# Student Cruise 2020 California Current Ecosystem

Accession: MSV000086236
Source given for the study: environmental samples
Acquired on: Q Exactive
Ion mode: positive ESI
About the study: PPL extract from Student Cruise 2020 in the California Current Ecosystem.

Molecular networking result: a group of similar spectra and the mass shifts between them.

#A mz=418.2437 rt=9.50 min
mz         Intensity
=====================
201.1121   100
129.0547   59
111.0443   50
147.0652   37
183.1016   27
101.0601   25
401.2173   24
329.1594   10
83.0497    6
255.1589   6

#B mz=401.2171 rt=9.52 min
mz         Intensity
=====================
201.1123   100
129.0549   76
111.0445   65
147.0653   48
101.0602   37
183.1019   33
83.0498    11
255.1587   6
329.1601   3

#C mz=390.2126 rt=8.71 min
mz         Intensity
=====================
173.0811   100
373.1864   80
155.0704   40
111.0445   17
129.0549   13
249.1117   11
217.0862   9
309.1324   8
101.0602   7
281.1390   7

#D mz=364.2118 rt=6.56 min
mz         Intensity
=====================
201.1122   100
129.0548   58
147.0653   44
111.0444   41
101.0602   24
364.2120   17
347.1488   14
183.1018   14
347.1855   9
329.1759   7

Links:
A = B +H3N (17.0266)
A = D +H6O3 (54.0320)
A = C +C2H4 (28.0311)

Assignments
A: [M+NH4]+ of C20H32O8. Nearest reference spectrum (AA-BD)2 cylic, O=C1CCCCC(=O)OCCCCOC(=O)CCCCC(=O)OCCCCO1; the fit is partial, so an isomer is as likely.
B: The ion is C20H33O8+. Class: Carboxylic acids and derivatives. Estimated probability 1.00.
D: The ion is C20H30NO5+. Estimated probability 0.96.
C: C18H32NO8+; most likely C18H28O8 as [M+NH4]+. No structure assigned. Estimated probability 0.96.
